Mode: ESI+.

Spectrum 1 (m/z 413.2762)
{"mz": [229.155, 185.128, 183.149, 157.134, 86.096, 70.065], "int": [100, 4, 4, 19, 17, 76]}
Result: Main product ions: 229.155 C11H21N2O3+, 70.065 C4H8N+. Ion C20H37N4O5+, likely [M+H]+ of C20H36N4O5; structure open. Confidence 0.99. RT 206 s.

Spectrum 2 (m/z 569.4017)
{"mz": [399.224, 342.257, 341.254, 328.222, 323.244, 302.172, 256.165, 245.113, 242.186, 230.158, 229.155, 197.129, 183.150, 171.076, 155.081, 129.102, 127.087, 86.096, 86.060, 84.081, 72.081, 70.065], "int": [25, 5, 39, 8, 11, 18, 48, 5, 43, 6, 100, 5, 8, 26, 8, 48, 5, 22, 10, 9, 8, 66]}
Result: Ion C28H53N6O6+, likely [M+H]+ of C28H52N6O6; structure open. Confidence 0.99. RT 193 s.

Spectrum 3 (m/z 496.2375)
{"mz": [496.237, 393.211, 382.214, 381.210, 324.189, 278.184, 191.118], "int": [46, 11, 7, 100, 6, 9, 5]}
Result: Fragments: 393.211 C17H30N4NaO5+, 381.210 C16H30N4NaO5+, 324.189 C14H27N3NaO4+, 278.184 C13H25N3NaO2+. Ion C20H35N5NaO8+, likely [M+Na]+ of C20H35N5O8; structure open. Confidence 0.99. RT 191 s.

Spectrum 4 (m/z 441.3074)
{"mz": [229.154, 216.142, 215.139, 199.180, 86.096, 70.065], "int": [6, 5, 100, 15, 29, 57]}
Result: Assigned ions: 229.154 C11H21N2O3+, 215.139 C10H19N2O3+, 199.180 C11H23N2O+, 86.096 C5H12N+, 70.065 C4H8N+. Ion C22H41N4O5+, likely [M+H]+ of C22H40N4O5; structure open. Class: Polypeptides. Confidence 1.00. RT 205 s.
Candidates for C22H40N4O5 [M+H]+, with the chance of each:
CCC(C)C(NC(=O)C(N)CC(C)C)C(=O)N1CCCC1C(=O)NC(C(=O)O)C(C)C (in silico) (0.04)
CC(C)CC(N)C(=O)NC(CC(C)C)C(=O)N1CCCC1C(=O)NC(C(=O)O)C(C)C (in silico) (0.03)
CCC(C)C(N)C(=O)NC(C(=O)N1CCCC1C(=O)NC(C(=O)O)C(C)C)C(C)CC (in silico) (0.03)
something else (0.90)

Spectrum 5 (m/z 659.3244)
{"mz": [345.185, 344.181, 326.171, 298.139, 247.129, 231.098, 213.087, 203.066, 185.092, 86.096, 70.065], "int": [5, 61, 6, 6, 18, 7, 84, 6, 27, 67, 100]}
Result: Assigned ions: 344.181 C15H26N3O6+, 247.129 C10H19N2O5+, 213.087 C9H13N2O4+, 185.092 C8H13N2O3+, 86.096 C5H12N+, 70.065 C4H8N+. Composition C28H47N6O12+; not identified further. Confidence 1.00. RT 202 s.

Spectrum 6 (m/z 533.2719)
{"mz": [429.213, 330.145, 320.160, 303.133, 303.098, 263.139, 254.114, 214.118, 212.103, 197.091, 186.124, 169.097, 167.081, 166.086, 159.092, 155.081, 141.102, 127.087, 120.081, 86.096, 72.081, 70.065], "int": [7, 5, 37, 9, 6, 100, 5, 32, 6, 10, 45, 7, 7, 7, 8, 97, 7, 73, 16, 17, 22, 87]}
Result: Assigned ions: 263.139 C14H19N2O3+, 155.081 C7H11N2O2+, 127.087 C6H11N2O+, 70.065 C4H8N+. Ion C25H37N6O7+, likely [M+H]+ of C25H36N6O7; structure open. Class: Polypeptides. Confidence 0.99. RT 201 s.
Candidates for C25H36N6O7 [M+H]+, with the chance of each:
CC(C)C(NC(=O)C(N)CC(N)=O)C(=O)NCC(=O)N1CCCC1C(=O)NC(Cc1ccccc1)C(=O)O (in silico) (0.23)
something else (0.77)

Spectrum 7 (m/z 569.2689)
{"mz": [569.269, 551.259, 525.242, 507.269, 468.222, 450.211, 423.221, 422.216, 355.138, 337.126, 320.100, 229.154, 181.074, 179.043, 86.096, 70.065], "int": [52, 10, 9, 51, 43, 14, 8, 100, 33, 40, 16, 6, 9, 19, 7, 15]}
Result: Fragments: 507.269 C25H36N6NaO4+, 468.222 C22H31N5NaO5+. Ion C26H38N6NaO7+, likely [M+Na]+ of C26H38N6O7; structure open. Class: Polypeptides. Confidence 0.98. RT 195 s.
Candidates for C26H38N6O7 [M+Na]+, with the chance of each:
CCC(C)C(NC(=O)C(CCC(N)=O)NC(=O)C(N)Cc1c[nH]c2ccccc12)C(=O)NC(C(=O)O)C(C)O (in silico) (0.13)
CC(C)CC(NC(=O)C(CCC(N)=O)NC(=O)C(N)Cc1c[nH]c2ccccc12)C(=O)NC(C(=O)O)C(C)O (in silico) (0.05)
something else (0.82)

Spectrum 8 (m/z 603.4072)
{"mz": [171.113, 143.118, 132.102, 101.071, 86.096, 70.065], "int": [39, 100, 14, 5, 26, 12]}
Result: Fragments: 171.113 C8H15N2O2+, 143.118 C7H15N2O+. Composition C28H55N6O8+; not identified further. Confidence 0.98. RT 195 s.

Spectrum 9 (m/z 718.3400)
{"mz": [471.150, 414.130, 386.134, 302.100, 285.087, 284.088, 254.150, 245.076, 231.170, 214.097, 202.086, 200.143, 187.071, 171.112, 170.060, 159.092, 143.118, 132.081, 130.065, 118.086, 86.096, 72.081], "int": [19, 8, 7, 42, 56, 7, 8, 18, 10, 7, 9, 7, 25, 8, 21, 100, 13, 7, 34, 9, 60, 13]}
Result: Main product ions: 302.100 C12H12N7O3+, 285.087 C15H13N2O4+, 187.071 C7H11N2O4+, 159.092 C10H11N2+, 130.065 C9H8N+, 86.096 C5H12N+. Ion C33H48N7O11+, likely [M+H]+ of C33H47N7O11; structure open. Class: Polypeptides. Confidence 0.94. RT 209 s.
Candidates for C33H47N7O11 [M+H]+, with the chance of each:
CC(C)CC(NC(=O)CNC(=O)C(CCC(=O)O)NC(=O)C(CC(=O)O)NC(=O)C(N)Cc1c[nH]c2ccccc12)C(=O)NC(C(=O)O)C(C)C (in silico) (0.12)
something else (0.88)

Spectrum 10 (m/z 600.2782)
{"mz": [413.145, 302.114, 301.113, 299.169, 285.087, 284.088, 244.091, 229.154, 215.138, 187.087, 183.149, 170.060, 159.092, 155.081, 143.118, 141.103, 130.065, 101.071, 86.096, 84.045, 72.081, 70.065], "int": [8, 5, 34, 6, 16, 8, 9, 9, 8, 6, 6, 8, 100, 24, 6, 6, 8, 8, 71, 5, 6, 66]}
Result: Ion C28H38N7O8+, likely [M+H]+ of C28H37N7O8; structure open. Class: Carboxylic acids and derivatives. Confidence 0.96. RT 205 s.

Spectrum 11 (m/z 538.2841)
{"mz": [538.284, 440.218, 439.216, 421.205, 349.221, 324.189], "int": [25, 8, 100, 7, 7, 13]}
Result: Fragment formulas: 439.216 C18H32N4NaO7+, 421.205 C18H30N4NaO6+, 324.189 C14H27N3NaO4+. Ion C23H41N5NaO8+, likely [M+Na]+ of C23H41N5O8; structure open. Class: Carboxylic acids and derivatives. Confidence 0.98. RT 191 s.

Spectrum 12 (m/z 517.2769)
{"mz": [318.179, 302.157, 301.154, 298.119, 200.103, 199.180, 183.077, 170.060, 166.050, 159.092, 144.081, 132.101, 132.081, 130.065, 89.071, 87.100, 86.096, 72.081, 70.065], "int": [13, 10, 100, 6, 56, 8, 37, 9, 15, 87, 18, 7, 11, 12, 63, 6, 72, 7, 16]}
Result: Fragment formulas: 301.154 C17H21N2O3+, 159.092 C10H11N2+, 89.071 C3H9N2O+, 86.096 C5H12N+. Ion C25H37N6O6+, likely [M+H]+ of C25H36N6O6; structure open. Class: Polypeptides. Confidence 0.99. RT 211 s.
Candidates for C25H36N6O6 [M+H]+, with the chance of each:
CC(C)CC(NC(=O)C(Cc1c[nH]c2ccccc12)NC(=O)C(CCC(N)=O)NC(=O)C(C)N)C(=O)O (in silico) (0.07)
CCC(C)C(NC(=O)C(Cc1c[nH]c2ccccc12)NC(=O)C(CCC(N)=O)NC(=O)C(C)N)C(=O)O (in silico) (0.04)
something else (0.89)

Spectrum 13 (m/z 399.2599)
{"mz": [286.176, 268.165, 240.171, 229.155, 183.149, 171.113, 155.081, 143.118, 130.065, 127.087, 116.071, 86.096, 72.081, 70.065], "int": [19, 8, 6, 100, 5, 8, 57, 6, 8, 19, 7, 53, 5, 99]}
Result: Assigned ions: 229.155 C11H21N2O3+, 155.081 C7H11N2O2+, 86.096 C5H12N+, 70.065 C4H8N+. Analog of diprotin A (CCC(C)C(N)C(=O)N1CCCC1C(=O)NC(C(=O)O)C(C)CC); mass difference +57.0215, +C2H3NO. 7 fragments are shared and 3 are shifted. So [M+H]+ of C19H34N4O5. The link is tentative. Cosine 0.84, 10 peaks. RT 201 s.

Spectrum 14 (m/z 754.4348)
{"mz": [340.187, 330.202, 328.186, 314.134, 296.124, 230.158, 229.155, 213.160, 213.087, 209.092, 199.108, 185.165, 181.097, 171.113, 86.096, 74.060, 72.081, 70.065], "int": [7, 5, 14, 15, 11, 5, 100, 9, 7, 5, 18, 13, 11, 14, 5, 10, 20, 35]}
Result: Main product ions: 229.155 C11H21N2O3+, 199.108 C9H15N2O3+, 72.081 C4H10N+, 70.065 C4H8N+. Ion C35H60N7O11+, likely [M+H]+ of C35H59N7O11; structure open. Confidence 0.97. RT 205 s.

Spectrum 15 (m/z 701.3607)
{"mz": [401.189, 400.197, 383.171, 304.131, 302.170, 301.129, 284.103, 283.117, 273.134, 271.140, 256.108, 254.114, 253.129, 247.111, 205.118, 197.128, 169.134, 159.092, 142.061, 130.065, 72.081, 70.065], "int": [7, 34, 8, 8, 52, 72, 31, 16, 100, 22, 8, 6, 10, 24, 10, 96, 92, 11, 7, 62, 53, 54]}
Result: Fragments: 301.129 C15H17N4O3+, 273.134 C14H17N4O2+, 197.128 C10H17N2O2+, 169.134 C9H17N2O+. Ion C33H49N8O9+, likely [M+H]+ of C33H48N8O9; structure open. Class: Polypeptides. Confidence 0.98. RT 199 s.
Candidates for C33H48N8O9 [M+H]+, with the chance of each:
CC(C)C(NC(=O)C1CCCN1C(=O)C(NC(=O)C(Cc1c[nH]c2ccccc12)NC(=O)C(N)CC(N)=O)C(C)C)C(=O)NC(CO)C(=O)O (in silico) (0.13)
something else (0.87)

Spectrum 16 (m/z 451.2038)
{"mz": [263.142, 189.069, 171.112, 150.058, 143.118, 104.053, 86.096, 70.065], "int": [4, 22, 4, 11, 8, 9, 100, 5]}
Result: Ion C18H35N4O5S2+, likely [M+H]+ of C18H34N4O5S2; structure open. Class: Polypeptides. Confidence 0.99. RT 199 s.
Candidates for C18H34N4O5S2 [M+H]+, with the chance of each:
CCC(C)C(NC(=O)CNC(=O)C(N)CCSC)C(=O)NC(CCSC)C(=O)O (in silico) (0.12)
CSCCC(N)C(=O)NCC(=O)NC(CC(C)C)C(=O)NC(CCSC)C(=O)O (in silico) (0.03)
something else (0.85)

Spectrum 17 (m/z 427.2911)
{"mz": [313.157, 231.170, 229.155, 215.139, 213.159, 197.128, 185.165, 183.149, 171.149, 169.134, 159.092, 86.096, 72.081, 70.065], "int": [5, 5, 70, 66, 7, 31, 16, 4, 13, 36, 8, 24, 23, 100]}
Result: Main product ions: 229.155 C11H21N2O3+, 70.065 C4H8N+. Ion C21H39N4O5+, likely [M+H]+ of C21H38N4O5; structure open. Class: Polypeptides. Confidence 0.94. RT 196 s.
Candidates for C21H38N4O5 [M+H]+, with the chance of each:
CC(C)CC(NC(=O)C(N)C(C)C)C(=O)N1CCCC1C(=O)NC(C(=O)O)C(C)C (0.15)
CCC(C)C(NC(=O)C(N)C(C)C)C(=O)N1CCCC1C(=O)NC(C(=O)O)C(C)C (in silico) (0.07)
something else (0.78)

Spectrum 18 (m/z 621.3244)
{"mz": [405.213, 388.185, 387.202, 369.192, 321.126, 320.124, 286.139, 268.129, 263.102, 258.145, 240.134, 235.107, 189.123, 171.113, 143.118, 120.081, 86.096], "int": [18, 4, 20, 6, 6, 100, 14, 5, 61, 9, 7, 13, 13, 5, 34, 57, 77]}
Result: Fragment formulas: 320.124 C15H18N3O5+, 263.102 C13H15N2O4+, 86.096 C5H12N+. Ion C29H45N6O9+, likely [M+H]+ of C29H44N6O9; structure open. Confidence 0.97. RT 212 s.

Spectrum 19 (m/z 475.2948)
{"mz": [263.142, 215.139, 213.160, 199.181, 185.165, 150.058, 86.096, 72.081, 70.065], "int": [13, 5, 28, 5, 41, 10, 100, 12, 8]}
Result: Fragments: 263.142 C11H23N2O3S+, 213.160 C11H21N2O2+, 185.165 C10H21N2O+, 86.096 C5H12N+. Ion C22H43N4O5S+, likely [M+H]+ of C22H42N4O5S; structure open. Confidence 0.99. RT 212 s.

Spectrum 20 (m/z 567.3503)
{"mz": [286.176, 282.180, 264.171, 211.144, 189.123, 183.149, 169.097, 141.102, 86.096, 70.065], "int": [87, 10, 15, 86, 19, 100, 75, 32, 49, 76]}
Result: Main product ions: 286.176 C13H24N3O4+, 211.144 C11H19N2O2+, 183.149 C10H19N2O+, 169.097 C8H13N2O2+, 86.096 C5H12N+, 70.065 C4H8N+. Ion C27H47N6O7+, likely [M+H]+ of C27H46N6O7; structure open. Class: Polypeptides. Confidence 0.91. RT 203 s.

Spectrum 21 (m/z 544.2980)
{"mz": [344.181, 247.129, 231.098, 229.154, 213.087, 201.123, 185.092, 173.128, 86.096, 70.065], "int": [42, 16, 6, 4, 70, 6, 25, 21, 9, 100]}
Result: Main product ions: 344.181 C15H26N3O6+, 213.087 C9H13N2O4+, 70.065 C4H8N+. Ion C24H42N5O9+, likely [M+H]+ of C24H41N5O9; structure open. Confidence 1.00. RT 202 s.

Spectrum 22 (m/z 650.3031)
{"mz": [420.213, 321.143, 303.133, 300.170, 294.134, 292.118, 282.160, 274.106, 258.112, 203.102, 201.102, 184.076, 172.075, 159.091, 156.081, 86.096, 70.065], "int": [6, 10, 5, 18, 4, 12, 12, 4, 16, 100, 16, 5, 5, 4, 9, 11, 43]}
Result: Main product ions: 300.170 C17H22N3O2+, 282.160 C17H20N3O+, 258.112 C15H16NO3+, 203.102 C8H15N2O4+, 201.102 C12H13N2O+, 70.065 C4H8N+. Ion C30H44N5O11+, likely [M+H]+ of C30H43N5O11; structure open. Confidence 0.90. RT 208 s.

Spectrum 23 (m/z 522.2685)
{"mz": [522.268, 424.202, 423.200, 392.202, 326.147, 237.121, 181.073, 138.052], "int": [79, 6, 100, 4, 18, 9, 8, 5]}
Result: Assigned ions: 423.200 C21H28N4NaO4+, 326.147 C16H21N3NaO3+. Ion C26H37N5NaO5+, likely [M+Na]+ of C26H37N5O5; structure open. Confidence 0.99. RT 210 s.
Candidates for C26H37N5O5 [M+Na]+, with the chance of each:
CC(C)C(NC(=O)C1CCCN1C(=O)C(NC(=O)C(N)Cc1c[nH]c2ccccc12)C(C)C)C(=O)O (in silico) (0.22)
something else (0.78)

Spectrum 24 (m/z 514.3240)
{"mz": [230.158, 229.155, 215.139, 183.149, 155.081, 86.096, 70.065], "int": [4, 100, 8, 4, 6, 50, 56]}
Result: Fragments: 229.155 C11H21N2O3+, 70.065 C4H8N+. Composition C24H44N5O7+; not identified further. Class: Polypeptides. Confidence 0.92. RT 205 s.

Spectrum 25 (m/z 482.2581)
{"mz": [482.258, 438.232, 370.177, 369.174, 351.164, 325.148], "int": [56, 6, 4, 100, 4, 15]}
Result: Main product ions: 369.174 C14H26N4NaO6+, 325.148 C12H22N4NaO5+. Ion C20H37N5NaO7+, likely [M+Na]+ of C20H37N5O7; structure open. Confidence 0.99. RT 192 s.

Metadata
Species named by the depositors: Mammalia
Instrument: Q Exactive
Material: in vitro digested food
Extract: 50% methanol
Method: LC-MS/MS, Q Exactive, DDA
Title: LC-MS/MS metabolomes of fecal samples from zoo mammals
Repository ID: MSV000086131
